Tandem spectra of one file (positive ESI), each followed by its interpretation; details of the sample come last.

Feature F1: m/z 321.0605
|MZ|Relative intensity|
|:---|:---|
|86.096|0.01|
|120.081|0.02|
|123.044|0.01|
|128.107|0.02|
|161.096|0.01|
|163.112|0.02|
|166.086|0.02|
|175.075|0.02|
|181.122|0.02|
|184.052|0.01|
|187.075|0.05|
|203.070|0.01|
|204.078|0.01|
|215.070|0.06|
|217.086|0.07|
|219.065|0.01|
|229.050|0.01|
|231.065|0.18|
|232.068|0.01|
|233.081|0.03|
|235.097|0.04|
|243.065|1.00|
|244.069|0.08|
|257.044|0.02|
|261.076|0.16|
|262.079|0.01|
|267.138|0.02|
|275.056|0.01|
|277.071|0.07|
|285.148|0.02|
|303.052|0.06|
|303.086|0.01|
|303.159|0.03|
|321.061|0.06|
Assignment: Ion C15H13O8+, likely [M+H]+ of C15H12O8; structure open. Confidence 0.89. Retention time: 253 s.
Peak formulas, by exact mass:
  321.061: C15H13O8+ (precursor)
  277.071: C14H13O6+
  243.065: C14H11O4+
  231.065: C13H11O4+
  215.070: C13H11O3+
  187.075: C12H11O2+

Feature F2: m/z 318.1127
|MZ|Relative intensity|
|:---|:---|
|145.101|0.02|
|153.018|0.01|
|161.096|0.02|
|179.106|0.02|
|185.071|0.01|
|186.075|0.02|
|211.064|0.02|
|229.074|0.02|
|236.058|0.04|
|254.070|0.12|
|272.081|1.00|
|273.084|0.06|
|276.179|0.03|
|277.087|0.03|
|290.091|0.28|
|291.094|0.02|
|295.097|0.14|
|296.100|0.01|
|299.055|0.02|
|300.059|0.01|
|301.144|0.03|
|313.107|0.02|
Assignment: Not annotated. Retention time: 246 s.

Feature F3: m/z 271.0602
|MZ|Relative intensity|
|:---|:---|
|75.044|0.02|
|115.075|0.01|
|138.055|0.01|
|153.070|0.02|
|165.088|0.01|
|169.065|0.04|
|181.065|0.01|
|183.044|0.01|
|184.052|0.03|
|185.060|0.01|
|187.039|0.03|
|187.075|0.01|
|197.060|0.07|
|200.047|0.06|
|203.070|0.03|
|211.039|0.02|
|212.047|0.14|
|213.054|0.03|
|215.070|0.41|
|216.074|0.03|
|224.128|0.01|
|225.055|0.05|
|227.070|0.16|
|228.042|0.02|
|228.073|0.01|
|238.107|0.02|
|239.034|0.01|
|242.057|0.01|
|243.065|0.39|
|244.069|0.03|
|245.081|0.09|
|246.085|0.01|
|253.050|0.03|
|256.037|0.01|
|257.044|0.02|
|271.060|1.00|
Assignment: Composition C15H11O5+; not identified further. Confidence 1.00. Retention time: 245 s.
Peak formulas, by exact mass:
  271.060: C15H11O5+ (precursor)
  253.050: C15H9O4+
  243.065: C14H11O4+
  227.070: C14H11O3+
  225.055: C14H9O3+
  215.070: C13H11O3+
  212.047: C13H8O3+•
  211.039: C13H7O3+
  200.047: C12H8O3+•
  197.060: C13H9O2+
  187.039: C11H7O3+
  169.065: C12H9O+
  153.070: C12H9+

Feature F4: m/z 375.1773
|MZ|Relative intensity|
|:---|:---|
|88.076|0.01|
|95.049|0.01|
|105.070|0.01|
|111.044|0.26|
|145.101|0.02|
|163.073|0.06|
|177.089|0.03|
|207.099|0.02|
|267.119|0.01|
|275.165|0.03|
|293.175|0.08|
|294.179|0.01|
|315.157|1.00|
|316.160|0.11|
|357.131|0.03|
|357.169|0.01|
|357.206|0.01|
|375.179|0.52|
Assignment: Ion C19H28NaO6+, likely [M+Na]+ of C19H28O6; structure open. Confidence 0.99. Retention time: 251 s.
Candidates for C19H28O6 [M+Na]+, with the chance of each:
  CC(=O)OCC12OC3C=C(C)C(O)CC3(C)C1(C)CCC2OC(C)=O (0.08)
  C=CC(C)C(=O)C=C(CCC(=C)COC(C)=O)C(C)(O)COC(C)=O (0.03)
  something else (0.89)
Peak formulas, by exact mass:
  375.179: C19H28NaO6+ (precursor)
  315.157: C17H24NaO4+
  293.175: C17H25O4+
  163.073: C8H12NaO2+
  111.044: C6H7O2+

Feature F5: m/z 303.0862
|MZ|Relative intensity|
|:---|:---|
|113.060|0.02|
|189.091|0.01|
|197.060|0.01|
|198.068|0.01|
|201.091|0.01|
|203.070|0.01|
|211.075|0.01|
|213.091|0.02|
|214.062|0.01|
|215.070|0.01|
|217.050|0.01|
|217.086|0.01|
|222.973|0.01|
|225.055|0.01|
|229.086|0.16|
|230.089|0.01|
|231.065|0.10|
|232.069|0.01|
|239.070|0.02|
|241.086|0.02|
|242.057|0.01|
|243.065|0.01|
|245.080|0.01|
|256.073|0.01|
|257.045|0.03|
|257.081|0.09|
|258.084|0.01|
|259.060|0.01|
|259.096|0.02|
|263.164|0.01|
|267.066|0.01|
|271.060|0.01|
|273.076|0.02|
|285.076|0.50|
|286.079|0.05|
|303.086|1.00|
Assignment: Ion C16H15O6+, likely [M+H]+ of C16H14O6; structure open. Confidence 0.94. Retention time: 245 s.
Peak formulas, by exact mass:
  303.086: C16H15O6+ (precursor)
  285.076: C16H13O5+
  273.076: C15H13O5+
  259.096: C15H15O4+
  257.081: C15H13O4+
  257.045: C14H9O5+
  241.086: C15H13O3+
  231.065: C13H11O4+
  229.086: C14H13O3+
  213.091: C14H13O2+

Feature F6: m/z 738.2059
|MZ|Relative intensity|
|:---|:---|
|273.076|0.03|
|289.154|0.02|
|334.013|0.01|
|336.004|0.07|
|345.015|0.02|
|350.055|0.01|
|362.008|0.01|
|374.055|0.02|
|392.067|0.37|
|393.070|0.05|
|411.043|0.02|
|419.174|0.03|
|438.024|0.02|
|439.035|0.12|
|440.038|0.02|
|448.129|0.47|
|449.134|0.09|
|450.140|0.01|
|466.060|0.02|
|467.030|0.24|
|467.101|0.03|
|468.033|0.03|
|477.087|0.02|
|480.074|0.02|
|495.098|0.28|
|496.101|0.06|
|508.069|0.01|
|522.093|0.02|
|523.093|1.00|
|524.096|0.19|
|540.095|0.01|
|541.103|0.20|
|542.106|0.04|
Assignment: Not annotated. Retention time: 251 s.

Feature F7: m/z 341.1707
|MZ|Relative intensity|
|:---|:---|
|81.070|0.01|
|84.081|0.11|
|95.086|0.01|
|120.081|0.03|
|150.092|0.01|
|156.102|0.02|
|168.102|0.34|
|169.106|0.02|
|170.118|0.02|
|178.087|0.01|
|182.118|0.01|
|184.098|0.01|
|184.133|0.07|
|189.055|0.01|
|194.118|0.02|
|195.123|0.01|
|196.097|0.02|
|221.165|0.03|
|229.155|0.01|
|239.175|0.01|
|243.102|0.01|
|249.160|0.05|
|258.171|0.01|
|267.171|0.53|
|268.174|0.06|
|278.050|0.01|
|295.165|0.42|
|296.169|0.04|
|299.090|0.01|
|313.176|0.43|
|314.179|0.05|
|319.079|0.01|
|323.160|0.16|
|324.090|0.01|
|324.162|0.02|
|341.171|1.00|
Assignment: Ion C16H25N2O6+, likely [M+H]+ of C16H24N2O6; structure open. Confidence 0.87. Retention time: 250 s.
Peak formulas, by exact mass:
  341.171: C16H25N2O6+ (precursor)
  323.160: C16H23N2O5+
  313.176: C15H25N2O5+
  295.165: C15H23N2O4+
  267.171: C14H23N2O3+
  249.160: C14H21N2O2+
  221.165: C13H21N2O+
  196.097: C10H14NO3+
  184.133: C10H18NO2+
  168.102: C9H14NO2+
  120.081: C8H10N+
  84.081: C5H10N+

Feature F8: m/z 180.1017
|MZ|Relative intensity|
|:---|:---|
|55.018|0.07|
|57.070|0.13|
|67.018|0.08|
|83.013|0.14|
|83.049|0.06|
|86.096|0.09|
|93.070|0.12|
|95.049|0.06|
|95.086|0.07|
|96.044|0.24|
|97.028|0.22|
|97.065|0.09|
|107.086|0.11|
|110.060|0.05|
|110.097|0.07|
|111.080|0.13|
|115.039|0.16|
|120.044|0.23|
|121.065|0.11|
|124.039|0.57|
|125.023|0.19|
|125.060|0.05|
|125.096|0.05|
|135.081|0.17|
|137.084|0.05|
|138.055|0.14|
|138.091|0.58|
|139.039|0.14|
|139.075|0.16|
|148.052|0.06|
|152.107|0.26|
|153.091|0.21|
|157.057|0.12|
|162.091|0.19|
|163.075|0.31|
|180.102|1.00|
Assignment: Best ion formula, uncertain: C10H14NO2+. Confidence 0.87. Retention time: 245 s.
Peak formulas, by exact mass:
  180.102: C10H14NO2+ (precursor)
  163.075: C10H11O2+
  162.091: C10H12NO+
  153.091: C9H13O2+
  152.107: C9H14NO+
  148.052: C9H8O2+•
  139.075: C8H11O2+
  138.091: C8H12NO+
  138.055: C7H8NO2+
  135.081: C9H11O+
  125.096: C8H13O+
  125.060: C7H9O2+
  124.039: C6H6NO2+
  121.065: C8H9O+
  120.044: C7H6NO+
  111.080: C7H11O+
  110.097: C7H12N+
  110.060: C6H8NO+
  107.086: C8H11+
  97.065: C6H9O+
  97.028: C5H5O2+
  96.044: C5H6NO+
  95.086: C7H11+
  95.049: C6H7O+
  93.070: C7H9+
  83.049: C5H7O+
  83.013: C4H3O2+
  67.018: C4H3O+
  57.070: C4H9+
  55.018: C3H3O+

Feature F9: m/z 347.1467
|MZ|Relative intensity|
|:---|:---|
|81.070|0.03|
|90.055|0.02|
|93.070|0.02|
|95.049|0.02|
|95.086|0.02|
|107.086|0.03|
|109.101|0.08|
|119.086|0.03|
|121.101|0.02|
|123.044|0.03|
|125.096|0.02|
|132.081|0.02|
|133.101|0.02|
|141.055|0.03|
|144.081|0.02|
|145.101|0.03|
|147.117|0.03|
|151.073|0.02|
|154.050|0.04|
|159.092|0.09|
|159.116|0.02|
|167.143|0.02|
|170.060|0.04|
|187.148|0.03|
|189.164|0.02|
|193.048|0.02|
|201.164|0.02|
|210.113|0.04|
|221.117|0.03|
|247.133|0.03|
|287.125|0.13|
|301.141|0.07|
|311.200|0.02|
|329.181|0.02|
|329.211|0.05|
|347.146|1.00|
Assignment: Ion C17H24NaO6+, likely [M+Na]+ of C17H24O6; structure open. Confidence 0.98. Retention time: 250 s.
Peak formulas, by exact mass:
  347.146: C17H24NaO6+ (precursor)
  301.141: C16H22NaO4+
  287.125: C15H20NaO4+
  247.133: C15H19O3+
  221.117: C13H17O3+
  201.164: C15H21+
  193.048: C8H10NaO4+
  189.164: C14H21+
  187.148: C14H19+
  167.143: C11H19O+
  159.116: C12H15+
  151.073: C7H12NaO2+
  147.117: C11H15+
  145.101: C11H13+
  141.055: C7H9O3+
  133.101: C10H13+
  125.096: C8H13O+
  123.044: C7H7O2+
  121.101: C9H13+
  119.086: C9H11+
  109.101: C8H13+
  107.086: C8H11+
  95.086: C7H11+
  95.049: C6H7O+
  93.070: C7H9+
  81.070: C6H9+

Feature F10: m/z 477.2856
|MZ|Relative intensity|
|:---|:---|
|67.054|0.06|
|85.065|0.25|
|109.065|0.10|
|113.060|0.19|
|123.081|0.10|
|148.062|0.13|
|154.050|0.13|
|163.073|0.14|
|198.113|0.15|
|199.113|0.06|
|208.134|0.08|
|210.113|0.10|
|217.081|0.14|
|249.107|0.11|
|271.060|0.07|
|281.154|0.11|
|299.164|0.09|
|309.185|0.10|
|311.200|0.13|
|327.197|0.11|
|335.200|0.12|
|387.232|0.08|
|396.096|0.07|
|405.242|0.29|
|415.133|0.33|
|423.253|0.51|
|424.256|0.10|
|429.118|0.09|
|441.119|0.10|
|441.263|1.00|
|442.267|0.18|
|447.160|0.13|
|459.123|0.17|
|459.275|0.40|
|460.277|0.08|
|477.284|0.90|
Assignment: Composition C27H41O7+; not identified further. Confidence 0.97. Retention time: 246 s.
Peak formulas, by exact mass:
  477.284: C27H41O7+ (precursor)
  459.275: C27H39O6+
  441.263: C27H37O5+
  423.253: C27H35O4+
  405.242: C27H33O3+
  387.232: C27H31O2+
  311.200: C21H27O2+
  299.164: C19H23O3+
  123.081: C8H11O+
  113.060: C6H9O2+
  109.065: C7H9O+
  85.065: C5H9O+
  67.054: C5H7+

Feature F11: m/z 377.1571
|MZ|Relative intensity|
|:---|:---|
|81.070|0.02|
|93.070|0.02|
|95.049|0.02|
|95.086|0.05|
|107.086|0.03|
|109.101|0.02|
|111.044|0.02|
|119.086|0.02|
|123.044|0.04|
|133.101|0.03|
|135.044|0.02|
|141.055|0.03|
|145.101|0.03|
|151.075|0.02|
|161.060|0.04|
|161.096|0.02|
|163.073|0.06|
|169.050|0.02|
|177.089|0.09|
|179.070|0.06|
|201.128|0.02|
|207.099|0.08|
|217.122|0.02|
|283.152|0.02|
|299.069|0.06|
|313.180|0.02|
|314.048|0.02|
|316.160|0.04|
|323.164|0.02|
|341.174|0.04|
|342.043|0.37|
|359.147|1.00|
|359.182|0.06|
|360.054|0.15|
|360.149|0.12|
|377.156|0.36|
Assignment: Ion C18H26NaO7+, likely [M+Na]+ of C18H26O7; structure open. Confidence 0.93. Retention time: 249 s.
Peak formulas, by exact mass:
  377.156: C18H26NaO7+ (precursor)
  359.147: C18H24NaO6+
  207.099: C10H16NaO3+
  179.070: C10H11O3+
  177.089: C9H14NaO2+
  163.073: C8H12NaO2+
  95.086: C7H11+

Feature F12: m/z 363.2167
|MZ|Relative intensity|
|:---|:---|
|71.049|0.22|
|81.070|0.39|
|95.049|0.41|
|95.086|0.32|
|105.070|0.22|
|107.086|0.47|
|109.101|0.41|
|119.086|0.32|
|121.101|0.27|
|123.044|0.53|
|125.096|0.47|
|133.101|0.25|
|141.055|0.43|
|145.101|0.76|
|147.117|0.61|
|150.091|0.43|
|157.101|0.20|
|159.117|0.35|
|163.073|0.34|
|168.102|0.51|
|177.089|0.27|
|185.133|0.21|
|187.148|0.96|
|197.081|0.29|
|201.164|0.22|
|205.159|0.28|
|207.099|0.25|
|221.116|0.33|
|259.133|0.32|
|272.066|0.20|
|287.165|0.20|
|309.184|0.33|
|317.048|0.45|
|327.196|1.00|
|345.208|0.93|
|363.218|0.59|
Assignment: Composition C21H31O5+; not identified further. Confidence 1.00. Retention time: 248 s.
Peak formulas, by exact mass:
  363.218: C21H31O5+ (precursor)
  327.196: C21H27O3+
  309.184: C21H25O2+
  287.165: C18H23O3+
  259.133: C16H19O3+
  205.159: C14H21O+
  201.164: C15H21+
  197.081: C10H13O4+
  187.148: C14H19+
  185.133: C14H17+
  159.117: C12H15+
  157.101: C12H13+
  147.117: C11H15+
  145.101: C11H13+
  141.055: C7H9O3+
  133.101: C10H13+
  125.096: C8H13O+
  123.044: C7H7O2+
  121.101: C9H13+
  119.086: C9H11+
  109.101: C8H13+
  107.086: C8H11+
  105.070: C8H9+
  95.086: C7H11+
  95.049: C6H7O+
  81.070: C6H9+
  71.049: C4H7O+

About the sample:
Source: Alternaria
Instrument: Q Exactive
Preparation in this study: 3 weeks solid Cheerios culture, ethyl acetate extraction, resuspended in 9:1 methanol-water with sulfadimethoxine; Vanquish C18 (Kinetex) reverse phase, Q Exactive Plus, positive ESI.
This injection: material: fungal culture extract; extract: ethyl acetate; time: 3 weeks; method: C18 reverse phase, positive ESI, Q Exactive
Data set: Chemical and Genetic Fungal Diversity
MassIVE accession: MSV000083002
